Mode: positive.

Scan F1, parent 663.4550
123.0416, 4
158.9639, 3
175.0328, 5
209.0808, 3
311.2932, 5
383.1436, 11
384.1441, 3
439.2043, 36 C26H32O4P+
440.2072, 8
495.2028, 4
495.2654, 100 C30H40O4P+
496.2700, 35
497.2704, 4
551.3298, 64 C34H48O4P+
552.3298, 23
553.3322, 10
607.3903, 41 C38H56O4P+ (loss of C4H8)
608.3876, 14
609.3936, 5
661.4482, 5
663.4492, 20 C42H64O4P+ (precursor)
What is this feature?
[M+H]+ of Tris(2,4-di-tert-butylphenyl)phosphate (C42H63O4P); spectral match. CC(C)(C)c1ccc(OP(=O)(Oc2ccc(C(C)(C)C)cc2C(C)(C)C)Oc2ccc(C(C)(C)C)cc2C(C)(C)C)c(C(C)(C)C)c1. Compound class: Organic acids and derivatives / Organic phosphoric acids and derivatives. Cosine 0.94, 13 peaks. Elutes at 11.9 min.

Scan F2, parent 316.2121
84.0823, 13
102.0908, 100 C5H12NO+
103.0931, 6
115.0407, 12 C8H5N+•
123.1175, 27 C9H15+
128.1060, 10 C7H14NO+
149.0600, 5 C9H9O2+
184.1699, 4 C11H22NO+
316.2131, 25 C16H30NO5+ (precursor)
Annotation?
Ion C16H30NO5+, likely [M+H]+ of C16H29NO5; structure open. Likely class: Fatty Acyls. Elutes at 2.9 min.
Ranked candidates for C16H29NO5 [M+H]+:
COC(=O)CCC(=O)OCCN1C(C)(C)CC(O)CC1(C)C 11%
CC1(C)CC(OC(=O)CCCC(=O)O)CC(C)(C)N1CCO (in silico) 3%
COC(=O)CCC(=O)OC1CC(C)(C)N(CCO)C(C)(C)C1 (in silico) 3%
none of these 83%

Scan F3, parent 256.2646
88.0751, 6 C4H10NO+
102.0905, 3 C5H12NO+
116.1073, 11 C6H14NO+
256.2638, 100 C16H34NO+ (precursor)
What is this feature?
Ion formula C16H34NO+; adduct and structure open. Elutes at 8.3 min.
Ranked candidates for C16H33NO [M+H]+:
N-decylhexanamide, CCCCCCCCCCNC(=O)CCCCC 23%
N-tetradecylacetamide, CCCCCCCCCCCCCCNC(C)=O 10%
Palmitamide, CCCCCCCCCCCCCCCC(N)=O 6%
N-methylpentadecanamide, CCCCCCCCCCCCCCC(=O)NC 5%
N-dodecylbutanamide, CCCCCCCCCCCCNC(=O)CCC 4%
none of these 52%

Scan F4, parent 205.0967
91.0544, 7 C7H7+
115.0539, 18 C9H7+ (loss of C2H6N2O2)
116.0592, 3
117.0577, 12 C8H7N+•
118.0648, 100 C8H8N+ (piece *c1c[nH]c2ccccc12)
119.0679, 8
130.0646, 18 C9H8N+ indolylmethyl (quinolinium)
131.0699, 2
132.0802, 26 C9H10N+ (piece *Cc1c[nH]c2ccccc12)
142.0645, 18 C10H8N+ (loss of CH5NO2)
143.0723, 45 C10H9N+•
144.0803, 40 C10H10N+ (loss of CH3NO2)
145.0792, 2
146.0595, 98 C9H8NO+ (loss of C2H5NO)
147.0616, 7
155.0596, 3
159.0904, 14 C10H11N2+ tryptophan immonium
160.0760, 2
170.0587, 20 C11H8NO+ (loss of H2O + NH3)
188.0698, 14 C11H10NO2+ (loss of NH3)
Annotation?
C11H12N2O2, seen as [M+H]+. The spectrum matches Tryptophan, NC(Cc1c[nH]c2ccccc12)C(=O)O (MSI level 2). Class: Organoheterocyclic compounds / Indoles and derivatives. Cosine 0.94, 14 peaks. Elutes at 1.0 min.

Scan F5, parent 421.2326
83.0498, 4 C5H7O+
141.0883, 7 C6H14NaO2+
146.9812, 68 C2H5NaO4P+
203.0437, 8 C6H13NaO4P+
221.0549, 34 C6H15NaO5P+
321.1426, 82 C12H27NaO6P+
322.1478, 5
419.1934, 8
421.2319, 100 C18H39NaO7P+ (precursor)
Identity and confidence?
Ion C18H39NaO7P+, likely [M+Na]+ of C18H39O7P; structure open. Likely class: Organic phosphoric acids and derivatives. Elutes at 7.3 min.
Ranked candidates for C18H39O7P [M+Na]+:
Tri(butoxyethyl)phosphate, CCCCOCCOP(=O)(OCCOCCCC)OCCOCCCC 17%
none of these 83%

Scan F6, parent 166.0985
83.0595, 21 C4H7N2+ (loss of C4H5NO)
107.0721, 5
109.0753, 13 C6H9N2+ (loss of C2H3NO)
120.0807, 6
121.0873, 17
122.0849, 6
123.0871, 12
124.0856, 100 C6H10N3+ (loss of C2H2O)
125.0880, 14
132.0675, 8
136.0988, 7
148.0882, 23
Which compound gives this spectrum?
Ion C8H12N3O+, likely [M+H]+ of C8H11N3O; structure open. Elutes at 13.1 min.

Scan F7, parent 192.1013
105.0690, 5 C8H9+ (loss of C3H5NO2)
106.0641, 7 C7H8N+ (loss of C4H6O2)
107.0487, 21 C7H7O+ (loss of C4H7NO)
107.0730, 23 C7H9N+•
108.0798, 35 C7H10N+ (loss of C4H4O2)
120.0786, 4
132.0796, 5 C9H10N+ (loss of C2H4O2)
134.0595, 53 C8H8NO+ (loss of C3H6O)
135.0443, 18 C8H7O2+ (loss of C3H7N)
136.0459, 4
149.0830, 24 C9H11NO+•
150.0908, 70 C9H12NO+ (loss of C2H2O)
151.0950, 8
164.0708, 4 C9H10NO2+ (loss of C2H4)
174.0910, 4 C11H12NO+ (loss of H2O)
181.0723, 15
192.1011, 100 C11H14NO2+ (precursor)
Identity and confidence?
Ion formula C11H14NO2+; adduct and structure open. Likely class: Pyridines and derivatives. Elutes at 3.0 min.

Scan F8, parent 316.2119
81.0705, 12 C6H9+
84.0808, 5 C5H10N+
84.9602, 3
95.0866, 3
102.0911, 100 C5H12NO+
103.0953, 6
115.0382, 9 C5H7O3+
123.1168, 33 C9H15+
128.1063, 14 C7H14NO+
316.2125, 18 C16H30NO5+ (precursor)
Which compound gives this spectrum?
Ion C16H30NO5+, likely [M+H]+ of C16H29NO5; structure open. Likely class: Fatty Acyls. Elutes at 2.9 min.
Ranked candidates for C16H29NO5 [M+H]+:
COC(=O)CCC(=O)OCCN1C(C)(C)CC(O)CC1(C)C 11%
CC1(C)CC(OC(=O)CCCC(=O)O)CC(C)(C)N1CCO (in silico) 3%
COC(=O)CCC(=O)OC1CC(C)(C)N(CCO)C(C)(C)C1 (in silico) 3%
none of these 83%

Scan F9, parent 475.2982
93.0701, 2
251.0469, 100
252.0499, 11
307.1093, 94 C16H20O4P+
308.1114, 14
325.1196, 3
363.1722, 65 C20H28O4P+
364.1765, 17
365.1829, 3
419.2372, 8
420.2366, 3
What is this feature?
Ion C28H44O4P+, likely [M+H]+ of C28H43O4P; structure open. Likely class: Organic phosphoric acids and derivatives. Elutes at 8.4 min.
Ranked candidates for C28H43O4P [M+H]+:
bis(2,4-ditert-butylphenyl) hydrogen phosphate, CC(C)(C)c1ccc(OP(=O)(O)Oc2ccc(C(C)(C)C)cc2C(C)(C)C)c(C(C)(C)C)c1 30%
bis(2,6-ditert-butylphenyl) hydrogen phosphate, CC(C)(C)c1cccc(C(C)(C)C)c1OP(=O)(O)Oc1c(C(C)(C)C)cccc1C(C)(C)C 7%
CC(C)(C)CC(C)(C)c1ccc(OP(=O)(O)Oc2ccc(C(C)(C)CC(C)(C)C)cc2)cc1 4%
bis(3,5-ditert-butylphenyl) hydrogen phosphate, CC(C)(C)c1cc(OP(=O)(O)Oc2cc(C(C)(C)C)cc(C(C)(C)C)c2)cc(C(C)(C)C)c1 3%
none of these 56%

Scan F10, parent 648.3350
397.2696, 3
454.2962, 9 C28H40NO4+
455.2958, 3
472.3047, 100
473.3075, 31
474.3025, 4
475.3330, 4
648.3368, 24 C32H51NNaO11+ (precursor)
Identity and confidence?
Ion C32H51NNaO11+, likely [M+Na]+ of C32H51NO11; structure open. Likely class: Steroids and steroid derivatives. Elutes at 5.4 min.
Ranked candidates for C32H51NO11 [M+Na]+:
Glycochenodeoxycholic acid 3-glucuronide, CC(CCC(=O)NCC(=O)O)C1CCC2C3C(O)CC4CC(OC5OC(C(=O)O)C(O)C(O)C5O)CCC4(C)C3CCC12C 14%
CC(CCC(=O)NCC(=O)O)C1CCC2C3CCC4CC(OC5OC(C(=O)O)C(O)C(O)C5O)CCC4(C)C3CC(O)C12C (in silico) 10%
none of these 76%

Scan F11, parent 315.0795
80.9480, 1
132.0648, 1
137.1042, 1
138.0533, 1
154.0110, 2 C4H5NNaO4+
156.0267, 1 C4H7NNaO4+
156.9334, 1
160.0609, 1
166.0702, 1
182.0419, 21 C6H9NNaO4+
183.0468, 1
199.0687, 1
203.0527, 1
211.0664, 1
225.0835, 1
239.0638, 4 C8H12N2NaO5+ (loss of C2H4O3)
253.0801, 1
256.0665, 1
257.0739, 16 C8H14N2NaO6+ (loss of C2H2O2)
258.0777, 2
271.0887, 1
315.0793, 100 C10H16N2NaO8+ (precursor)
Identity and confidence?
C10H16N2O8, seen as [M+Na]+. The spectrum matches EDTA, O=C(O)CN(CCN(CC(=O)O)CC(=O)O)CC(=O)O (MSI level 2). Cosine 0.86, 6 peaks. Elutes at 0.3 min.

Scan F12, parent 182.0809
77.0381, 8 C6H5+ phenyl
91.0540, 100 C7H7+ benzyl/tropylium
92.0586, 6
95.0488, 41 C6H7O+ (piece *c1ccc(O)cc1)
103.0527, 3
105.0451, 3
107.0487, 14 C7H7O+ hydroxybenzyl
109.0649, 4 C7H9O+ (piece *Cc1ccc(O)cc1)
117.0579, 2
118.0645, 6 C8H8N+ (loss of CH2O2 + H2O)
119.0486, 54 C8H7O+ (loss of CH5NO2)
120.0523, 5
123.0438, 44 C7H7O2+ (loss of C2H5NO)
124.0482, 2
136.0752, 51 C8H10NO+ tyrosine immonium
137.0774, 4
147.0437, 6 C9H7O2+ (loss of H2O + NH3)
What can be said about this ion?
Level 2: Tyrosine | C9H11NO3 | [M+H]+ | NC(Cc1ccc(O)cc1)C(=O)O. Compound class: Organic acids and derivatives / Carboxylic acids and derivatives. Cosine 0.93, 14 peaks. Elutes at 0.4 min.

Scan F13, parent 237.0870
91.0515, 3
94.0657, 5 C6H8N+
99.0062, 4
104.0493, 9 C7H6N+
117.0595, 4
118.0647, 40 C8H8N+
119.0655, 3
120.0440, 18 C7H6NO+
132.0442, 16 C8H6NO+
136.0761, 31 C8H10NO+
146.0595, 100 C9H8NO+ (loss of C2H5NO3)
147.0625, 13
148.0393, 12 C8H6NO2+ (loss of C3H7NO2)
174.0548, 38 C10H8NO2+ (loss of CH5NO2)
175.0544, 4
Best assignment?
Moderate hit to Formylkynurenine, C(=O)Nc1ccccc1C(=O)CC(N)C(=O)O; C11H12N2O4 as [M+H]+. The formula is firmer than the structure. (Organic oxygen compounds / Organooxygen compounds). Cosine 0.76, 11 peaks. Elutes at 0.6 min.

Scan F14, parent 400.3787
311.2943, 100 C20H39O2+ (loss of C4H11NO)
312.2954, 24
313.3018, 5
343.2182, 4
344.2246, 3
400.3795, 10 C24H50NO3+ (precursor)
Best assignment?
Ion formula C24H50NO3+; adduct and structure open. Elutes at 8.3 min.
Ranked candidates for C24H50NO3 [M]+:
2-hydroxyethyl-dimethyl-(2-octadecanoyloxyethyl)azanium, CCCCCCCCCCCCCCCCCC(=O)OCC[N+](C)(C)CCO 46%
none of these 54%

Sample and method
Species: Homo sapiens
Acquired on: maXis
Preparation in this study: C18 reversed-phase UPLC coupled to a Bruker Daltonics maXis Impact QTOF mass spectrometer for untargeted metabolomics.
Method: C18 RP-UPLC, Bruker maXis Impact
Title: ONR Fecal match - ONR Plasma match
Accession: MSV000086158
